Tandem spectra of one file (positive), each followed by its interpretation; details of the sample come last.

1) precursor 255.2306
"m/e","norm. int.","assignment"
"219.2112","1000","C16H27+ (loss of 2 H2O)"
"237.2205","619","C16H29O+ (loss of H2O)"
"149.1345","358",""
"135.1160","328","C10H15+"
"139.1106","298","C9H15O+"
"181.1566","276","C12H21O+ (loss of C4H10O)"
"163.1485","241",""
"153.1272","213","C10H17O+"
"97.0999","206","C7H13+"
"137.1337","185",""
"95.0858","183","C7H11+"
"238.2179","178",""
"123.1174","173","C9H15+"
"115.0747","160","C6H11O2+"
"97.0646","155","C6H9O+"
"121.0988","140","C9H13+"
"83.0825","130",""
"85.1000","120","C6H13+"
"167.1397","115",""
"196.1784","113",""
"79.0547","110","C6H7+"
"140.1171","108",""
Result: Ion formula C16H31O2+; adduct and structure open. It comes off at 309 s.

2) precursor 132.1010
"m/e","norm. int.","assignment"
"86.0953","1000","C5H12N+ (loss of CH2O2)"
"132.1003","428","precursor"
"87.0983","61",""
Result: Ion C6H14NO2+, likely [M+H]+ of C6H13NO2; structure open. It comes off at 21 s.
Possible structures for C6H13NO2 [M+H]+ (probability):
- Leucine, CC(C)CC(N)C(=O)O: 0.14
- none of these: 0.86

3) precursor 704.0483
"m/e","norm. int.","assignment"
"644.0082","1000",""
"645.0204","323",""
"645.9929","83","C16H15F3NO23+ (loss of C2H6N2)"
"538.8445","52",""
"480.9231","50",""
"575.9683","42",""
"567.8951","41",""
Result: Formula only (level 4): C18H20F3N3O23, [M+H]+. It comes off at 45 s.

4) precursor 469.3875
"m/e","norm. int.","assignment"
"415.3533","1000","C28H47O2+ (loss of 3 H2O)"
"433.3654","955","C28H49O3+ (loss of 2 H2O)"
"416.3601","574",""
"434.3656","388",""
"451.3778","334","C28H51O4+ (loss of H2O)"
"403.3585","239",""
"85.0286","218","C4H5O2+"
"397.3439","198","C28H45O+ (loss of H8O4)"
"279.2299","184","C18H31O2+"
"469.3923","183",""
"405.3674","175","C27H49O2+ (loss of CH2O2 + H2O)"
"417.3671","175",""
"125.0954","165","C8H13O+"
"367.3531","162","C24H47O2+"
"263.2372","148","C18H31O+"
"414.3405","145",""
"185.1505","125","C11H21O2+"
"175.1437","121",""
"121.0989","118","C9H13+"
"177.1626","116","C13H21+"
"407.3538","112",""
"335.2963","110",""
Result: Tentative composition C28H53O5+. It comes off at 323 s.

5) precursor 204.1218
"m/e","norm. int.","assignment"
"204.1222","1000","precursor"
"85.0266","104","C4H5O2+"
"145.0473","52","C6H9O4+ (loss of C3H9N)"
"146.0509","29",""
"116.0684","18","C5H10NO2+ (loss of C4H8O2)"
"160.1632","13",""
"144.9920","12",""
"84.9968","12",""
"85.1042","8",""
Result: Ion formula C9H18NO4+; adduct and structure open. It comes off at 21 s.

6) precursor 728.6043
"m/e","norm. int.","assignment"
"685.4398","1000",""
"686.4331","321",""
"264.2652","308","C18H34N+"
"710.5858","304","C42H80NO7+ (loss of H2O)"
"549.5410","214",""
"687.4402","201",""
"548.5297","164",""
"236.2397","154",""
"164.8994","147",""
"363.1085","144",""
"530.5433","130",""
"252.9189","114",""
"341.8114","114",""
"401.8385","114",""
"437.1956","114",""
"698.9825","114",""
"711.5970","114",""
"82.9456","110",""
"293.9884","107",""
"510.8748","107",""
"726.1494","107",""
"226.0810","104",""
Result: Fragments are those of a hexosylceramide. Mass fits HexCer 18:1;O2/18:0, C42H81NO8, as [M+H]+. Double-bond positions are not determined. It comes off at 412 s.

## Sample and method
Source: Homo sapiens
Acquired on: maXis
Study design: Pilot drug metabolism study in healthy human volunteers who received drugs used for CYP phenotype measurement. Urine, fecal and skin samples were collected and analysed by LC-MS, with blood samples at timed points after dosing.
Dataset: DrugMetabolism
Accession: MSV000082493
